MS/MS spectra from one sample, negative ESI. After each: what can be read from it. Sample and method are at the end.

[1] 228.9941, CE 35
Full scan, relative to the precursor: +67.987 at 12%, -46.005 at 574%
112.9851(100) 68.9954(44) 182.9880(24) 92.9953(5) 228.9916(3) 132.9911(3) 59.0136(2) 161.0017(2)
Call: The ion is C4H3F6O4-. Likely class: Organooxygen compounds. Observed at 5.9 min.
Peaks:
  m/z 228.9916 C4H3F6O4- (precursor)
  m/z 182.9880 C3HF6O2- loss of CH2O2
  m/z 112.9851 C2F3O2-
  m/z 92.9953 C3F3-
  m/z 68.9954 CF3-

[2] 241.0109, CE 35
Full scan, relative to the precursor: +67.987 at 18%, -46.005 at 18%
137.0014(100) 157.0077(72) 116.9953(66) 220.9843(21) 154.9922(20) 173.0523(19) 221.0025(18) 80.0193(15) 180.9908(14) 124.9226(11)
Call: The ion is C6H4F7O2-. Observed at 6.1 min.
Peaks:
  m/z 221.0025 C6H3F6O2- loss of HF
  m/z 157.0077 C5H2F5- loss of CH2F2O2
  m/z 137.0014 C5HF4-
  m/z 116.9953 C5F3-

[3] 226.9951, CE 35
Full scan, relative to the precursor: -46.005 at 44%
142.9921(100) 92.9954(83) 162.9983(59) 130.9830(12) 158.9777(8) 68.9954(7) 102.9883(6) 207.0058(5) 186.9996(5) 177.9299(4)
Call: The ion is C5H2F7O2-. Observed at 6.0 min.
Peaks:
  m/z 162.9983 C4HF6- loss of CHFO2
  m/z 142.9921 C4F5- loss of CH2F2O2
  m/z 92.9954 C3F3-
  m/z 68.9954 CF3-

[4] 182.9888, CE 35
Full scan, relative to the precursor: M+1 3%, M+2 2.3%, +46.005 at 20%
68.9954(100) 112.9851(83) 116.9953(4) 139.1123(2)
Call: The ion is C3HF6O2-. Likely class: Organooxygen compounds. Observed at 6.1 min.
Peaks:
  m/z 112.9851 C2F3O2- loss of CHF3
  m/z 68.9954 CF3-

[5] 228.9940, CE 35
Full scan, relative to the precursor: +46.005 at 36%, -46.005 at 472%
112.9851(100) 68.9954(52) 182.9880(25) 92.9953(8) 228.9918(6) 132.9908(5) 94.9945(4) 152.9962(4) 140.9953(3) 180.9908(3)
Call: The ion is C4H3F6O4-. Likely class: Organooxygen compounds. Observed at 6.1 min.
Peaks:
  m/z 228.9918 C4H3F6O4- (precursor)
  m/z 182.9880 C3HF6O2- loss of CH2O2
  m/z 132.9908 C2HF4O2- loss of C2H2F2O2
  m/z 112.9851 C2F3O2-
  m/z 92.9953 C3F3-
  m/z 68.9954 CF3-

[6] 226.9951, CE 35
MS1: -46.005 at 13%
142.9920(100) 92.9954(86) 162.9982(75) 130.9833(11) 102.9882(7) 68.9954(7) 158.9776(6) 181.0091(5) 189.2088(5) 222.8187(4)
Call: The ion is C5H2F7O2-. Observed at 5.9 min.
Peaks:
  m/z 162.9982 C4HF6- loss of CHFO2
  m/z 142.9920 C4F5- loss of CH2F2O2
  m/z 92.9954 C3F3-
  m/z 68.9954 CF3-

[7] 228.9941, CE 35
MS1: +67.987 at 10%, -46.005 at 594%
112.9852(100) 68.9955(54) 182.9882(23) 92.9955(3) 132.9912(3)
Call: The ion is C4H3F6O4-. Likely class: Organooxygen compounds. Observed at 5.9 min.
Peaks:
  m/z 182.9882 C3HF6O2- loss of CH2O2
  m/z 112.9852 C2F3O2-
  m/z 68.9955 CF3-

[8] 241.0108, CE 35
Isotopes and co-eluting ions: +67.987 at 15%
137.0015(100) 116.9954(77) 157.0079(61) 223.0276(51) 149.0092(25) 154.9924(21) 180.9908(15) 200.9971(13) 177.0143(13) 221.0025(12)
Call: The ion is C6H4F7O2-. Observed at 6.0 min.
Peaks:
  m/z 177.0143 C5H3F6- loss of CHFO2
  m/z 157.0079 C5H2F5- loss of CH2F2O2
  m/z 137.0015 C5HF4-
  m/z 116.9954 C5F3-

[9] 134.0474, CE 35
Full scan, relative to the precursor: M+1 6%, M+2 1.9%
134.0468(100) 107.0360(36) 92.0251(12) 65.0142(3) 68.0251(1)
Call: Best structure, with high confidence: Adenine, Nc1nc[nH]c2ncnc1-2 (C5H5N5, [M-H]-). Observed at 5.9 min.
Chance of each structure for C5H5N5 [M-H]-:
  Adenine, Nc1nc[nH]c2ncnc1-2, p=0.95
  none of these, p=0.05
Peaks:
  m/z 134.0468 C5H4N5- (precursor)
  m/z 107.0360 C4H3N4- loss of HCN
  m/z 92.0251 C4H2N3- loss of CH2N2
  m/z 65.0142 C3HN2- loss of C2H3N3

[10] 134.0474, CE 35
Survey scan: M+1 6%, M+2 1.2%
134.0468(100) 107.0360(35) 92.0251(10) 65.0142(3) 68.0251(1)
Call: [M-H]-, C5H5N5, Nc1ncnc2[nH]cnc12, Adenine [level 2]. Compound class: Imidazopyrimidines. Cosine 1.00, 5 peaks. Observed at 6.1 min.
Peaks:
  m/z 134.0468 C5H4N5- (precursor)
  m/z 107.0360 C4H3N4- loss of HCN
  m/z 92.0251 C4H2N3- loss of CH2N2
  m/z 65.0142 C3HN2- loss of C2H3N3

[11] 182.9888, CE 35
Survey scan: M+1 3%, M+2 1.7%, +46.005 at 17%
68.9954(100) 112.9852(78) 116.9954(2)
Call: The ion is C3HF6O2-. Observed at 5.9 min.
Peaks:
  m/z 112.9852 C2F3O2- loss of CHF3
  m/z 68.9954 CF3-

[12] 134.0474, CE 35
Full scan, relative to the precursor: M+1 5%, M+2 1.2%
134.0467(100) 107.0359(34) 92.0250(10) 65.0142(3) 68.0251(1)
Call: [M-H]-, C5H5N5, Nc1ncnc2[nH]cnc12, Adenine [level 2]. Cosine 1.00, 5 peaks. Observed at 6.0 min.
Peaks:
  m/z 134.0467 C5H4N5- (precursor)
  m/z 107.0359 C4H3N4- loss of HCN
  m/z 92.0250 C4H2N3- loss of CH2N2
  m/z 65.0142 C3HN2- loss of C2H3N3

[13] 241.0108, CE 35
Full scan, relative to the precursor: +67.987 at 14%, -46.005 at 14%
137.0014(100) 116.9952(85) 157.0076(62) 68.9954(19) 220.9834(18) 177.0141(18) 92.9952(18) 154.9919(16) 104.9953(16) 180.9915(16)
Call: The ion is C6H4F7O2-. Observed at 6.0 min.
Peaks:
  m/z 177.0141 C5H3F6- loss of CHFO2
  m/z 157.0076 C5H2F5- loss of CH2F2O2
  m/z 154.9919 C5F5- loss of CH4F2O2
  m/z 137.0014 C5HF4-
  m/z 116.9952 C5F3-
  m/z 104.9953 C4F3-
  m/z 92.9952 C3F3-
  m/z 68.9954 CF3-

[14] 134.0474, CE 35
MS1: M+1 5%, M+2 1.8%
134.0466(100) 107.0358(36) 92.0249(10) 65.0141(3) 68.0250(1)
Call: Adenine, C5H5N5, [M-H]-, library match (level 2). SMILES Nc1ncnc2[nH]cnc12. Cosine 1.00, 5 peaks. Observed at 5.9 min.
Peaks:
  m/z 134.0466 C5H4N5- (precursor)
  m/z 107.0358 C4H3N4- loss of HCN
  m/z 92.0249 C4H2N3- loss of CH2N2
  m/z 65.0141 C3HN2- loss of C2H3N3

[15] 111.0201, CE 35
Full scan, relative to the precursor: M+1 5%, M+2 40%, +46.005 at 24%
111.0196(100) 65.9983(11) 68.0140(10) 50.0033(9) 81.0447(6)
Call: C4H3N2O2-; most likely C4H4N2O2 as [M-H]-. No structure assigned. Observed at 5.8 min.
Chance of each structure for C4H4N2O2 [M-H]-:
  Uracil, O=c1cc[nH]c(=O)[nH]1, p=0.27
  4-hydroxy-1H-pyrimidin-6-one, O=c1cc(O)nc[nH]1, p=0.06
  Cellocidin, NC(=O)C#CC(N)=O, p=0.05
  none of these, p=0.62
Peaks:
  m/z 111.0196 C4H3N2O2- (precursor)
  m/z 68.0140 C3H2NO- loss of HNCO
  m/z 65.9983 C3NO- loss of CH3NO
  m/z 50.0033 C3N- loss of CH3NO2

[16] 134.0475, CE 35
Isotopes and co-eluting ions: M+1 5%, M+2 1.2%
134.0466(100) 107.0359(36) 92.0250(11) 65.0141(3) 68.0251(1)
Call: Best structure, with high confidence: Adenine, Nc1nc[nH]c2ncnc1-2 (C5H5N5, [M-H]-). Observed at 6.0 min.
Chance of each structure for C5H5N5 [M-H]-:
  Adenine, Nc1nc[nH]c2ncnc1-2, p=0.95
  none of these, p=0.05
Peaks:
  m/z 134.0466 C5H4N5- (precursor)
  m/z 107.0359 C4H3N4- loss of HCN
  m/z 92.0250 C4H2N3- loss of CH2N2
  m/z 65.0141 C3HN2- loss of C2H3N3

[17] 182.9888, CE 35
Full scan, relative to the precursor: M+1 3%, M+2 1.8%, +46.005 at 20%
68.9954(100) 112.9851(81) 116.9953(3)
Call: The ion is C3HF6O2-. Likely class: Organooxygen compounds. Observed at 6.0 min.
Peaks:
  m/z 112.9851 C2F3O2- loss of CHF3
  m/z 68.9954 CF3-

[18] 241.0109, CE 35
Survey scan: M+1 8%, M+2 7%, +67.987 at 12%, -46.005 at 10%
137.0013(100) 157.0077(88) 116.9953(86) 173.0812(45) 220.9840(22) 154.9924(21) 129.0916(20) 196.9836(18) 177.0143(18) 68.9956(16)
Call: The ion is C6H4F7O2-. Observed at 5.8 min.
Peaks:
  m/z 196.9836 C4F7O- loss of C2H4O
  m/z 177.0143 C5H3F6- loss of CHFO2
  m/z 157.0077 C5H2F5- loss of CH2F2O2
  m/z 137.0013 C5HF4-
  m/z 116.9953 C5F3-
  m/z 68.9956 CF3-

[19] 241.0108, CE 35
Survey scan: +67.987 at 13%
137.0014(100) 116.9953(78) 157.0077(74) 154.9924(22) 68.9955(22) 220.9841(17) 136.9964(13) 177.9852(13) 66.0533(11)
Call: C6H4F7O2-; most likely C6H5F7O2 as [M-H]-. No structure assigned. Observed at 5.9 min.
Chance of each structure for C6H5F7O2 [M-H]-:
  3-3-FTCA, O=C(O)CCC(F)(F)C(F)(F)C(F)(F)F, p=0.27
  2,2,3,3,4,4,5-heptafluorohexanoic acid, CC(F)C(F)(F)C(F)(F)C(F)(F)C(=O)O, p=0.17
  4,5,5,5-tetrafluoro-4-(trifluoromethyl)pentanoic acid, O=C(O)CCC(F)(C(F)(F)F)C(F)(F)F, p=0.08
  CC(C(=O)O)C(F)(C(F)(F)F)C(F)(F)F, p=0.04
  none of these, p=0.44
Peaks:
  m/z 157.0077 C5H2F5- loss of CH2F2O2
  m/z 137.0014 C5HF4-
  m/z 116.9953 C5F3-
  m/z 68.9955 CF3-

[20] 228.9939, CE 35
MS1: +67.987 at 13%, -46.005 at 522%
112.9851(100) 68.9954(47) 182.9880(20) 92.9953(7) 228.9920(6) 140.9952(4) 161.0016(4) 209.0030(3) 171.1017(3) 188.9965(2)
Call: The ion is C4H3F6O4-. Likely class: Organooxygen compounds. Observed at 6.2 min.
Peaks:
  m/z 228.9920 C4H3F6O4- (precursor)
  m/z 182.9880 C3HF6O2- loss of CH2O2
  m/z 112.9851 C2F3O2-
  m/z 92.9953 C3F3-
  m/z 68.9954 CF3-

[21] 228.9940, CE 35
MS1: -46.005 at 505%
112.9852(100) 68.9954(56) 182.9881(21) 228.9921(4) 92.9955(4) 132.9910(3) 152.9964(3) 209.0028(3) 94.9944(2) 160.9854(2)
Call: The ion is C4H3F6O4-. Likely class: Organooxygen compounds. Observed at 6.0 min.
Peaks:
  m/z 228.9921 C4H3F6O4- (precursor)
  m/z 182.9881 C3HF6O2- loss of CH2O2
  m/z 112.9852 C2F3O2-
  m/z 92.9955 C3F3-
  m/z 68.9954 CF3-

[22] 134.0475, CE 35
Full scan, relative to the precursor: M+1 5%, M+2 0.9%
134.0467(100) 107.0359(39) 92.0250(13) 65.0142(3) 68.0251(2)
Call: Best structure, with high confidence: Adenine, Nc1nc[nH]c2ncnc1-2 (C5H5N5, [M-H]-). Observed at 6.2 min.
Chance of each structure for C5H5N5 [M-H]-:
  Adenine, Nc1nc[nH]c2ncnc1-2, p=0.95
  none of these, p=0.05
Peaks:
  m/z 134.0467 C5H4N5- (precursor)
  m/z 107.0359 C4H3N4- loss of HCN
  m/z 92.0250 C4H2N3- loss of CH2N2
  m/z 65.0142 C3HN2- loss of C2H3N3

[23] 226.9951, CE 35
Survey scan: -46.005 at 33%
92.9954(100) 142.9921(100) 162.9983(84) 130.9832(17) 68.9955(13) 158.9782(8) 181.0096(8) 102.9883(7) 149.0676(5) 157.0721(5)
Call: The ion is C5H2F7O2-. Observed at 5.9 min.
Peaks:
  m/z 162.9983 C4HF6- loss of CHFO2
  m/z 142.9921 C4F5- loss of CH2F2O2
  m/z 92.9954 C3F3-
  m/z 68.9955 CF3-

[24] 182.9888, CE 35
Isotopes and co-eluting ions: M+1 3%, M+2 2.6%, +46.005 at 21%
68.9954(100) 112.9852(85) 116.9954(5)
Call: The ion is C3HF6O2-. Likely class: Organooxygen compounds. Observed at 6.1 min.
Peaks:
  m/z 112.9852 C2F3O2- loss of CHF3
  m/z 68.9954 CF3-

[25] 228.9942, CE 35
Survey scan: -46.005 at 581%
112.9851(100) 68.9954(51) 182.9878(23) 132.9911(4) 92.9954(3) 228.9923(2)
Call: The ion is C4H3F6O4-. Observed at 5.8 min.
Peaks:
  m/z 228.9923 C4H3F6O4- (precursor)
  m/z 182.9878 C3HF6O2- loss of CH2O2
  m/z 112.9851 C2F3O2-
  m/z 68.9954 CF3-

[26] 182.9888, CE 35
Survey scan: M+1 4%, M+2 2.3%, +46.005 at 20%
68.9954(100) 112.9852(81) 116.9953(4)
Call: The ion is C3HF6O2-. Likely class: Organooxygen compounds. Observed at 6.0 min.
Peaks:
  m/z 112.9852 C2F3O2- loss of CHF3
  m/z 68.9954 CF3-

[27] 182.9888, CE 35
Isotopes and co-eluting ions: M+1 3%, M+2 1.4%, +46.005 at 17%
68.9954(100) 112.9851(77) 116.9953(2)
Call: The ion is C3HF6O2-. Likely class: Organooxygen compounds. Observed at 5.8 min.
Peaks:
  m/z 112.9851 C2F3O2- loss of CHF3
  m/z 68.9954 CF3-

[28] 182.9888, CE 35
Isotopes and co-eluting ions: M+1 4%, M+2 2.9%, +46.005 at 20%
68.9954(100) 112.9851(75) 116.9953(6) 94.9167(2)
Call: The ion is C3HF6O2-. Likely class: Organooxygen compounds. Observed at 6.2 min.
Peaks:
  m/z 112.9851 C2F3O2- loss of CHF3
  m/z 68.9954 CF3-

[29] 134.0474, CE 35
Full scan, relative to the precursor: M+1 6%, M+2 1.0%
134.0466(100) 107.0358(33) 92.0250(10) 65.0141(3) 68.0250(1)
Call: Best structure, with high confidence: Adenine, Nc1nc[nH]c2ncnc1-2 (C5H5N5, [M-H]-). Observed at 6.1 min.
Chance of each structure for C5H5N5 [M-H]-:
  Adenine, Nc1nc[nH]c2ncnc1-2, p=0.95
  none of these, p=0.05
Peaks:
  m/z 134.0466 C5H4N5- (precursor)
  m/z 107.0358 C4H3N4- loss of HCN
  m/z 92.0250 C4H2N3- loss of CH2N2
  m/z 65.0141 C3HN2- loss of C2H3N3

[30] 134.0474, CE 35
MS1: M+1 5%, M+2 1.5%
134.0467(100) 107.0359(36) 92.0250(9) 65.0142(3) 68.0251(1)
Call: Best structure, with high confidence: Adenine, Nc1nc[nH]c2ncnc1-2 (C5H5N5, [M-H]-). Observed at 5.8 min.
Chance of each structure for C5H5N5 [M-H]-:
  Adenine, Nc1nc[nH]c2ncnc1-2, p=0.95
  none of these, p=0.05
Peaks:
  m/z 134.0467 C5H4N5- (precursor)
  m/z 107.0359 C4H3N4- loss of HCN
  m/z 92.0250 C4H2N3- loss of CH2N2
  m/z 65.0142 C3HN2- loss of C2H3N3

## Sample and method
Organism or sample type: Homo sapiens
Mass spectrometer: Thermo Orbitrap Fusion Lumos Tribrid
Study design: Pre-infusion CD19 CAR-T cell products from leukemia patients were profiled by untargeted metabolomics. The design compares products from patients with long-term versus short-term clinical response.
Clinical group: leukemia
Material: pre-infusion CD19 CAR-T cells
Method: reversed-phase negative mode
Sample: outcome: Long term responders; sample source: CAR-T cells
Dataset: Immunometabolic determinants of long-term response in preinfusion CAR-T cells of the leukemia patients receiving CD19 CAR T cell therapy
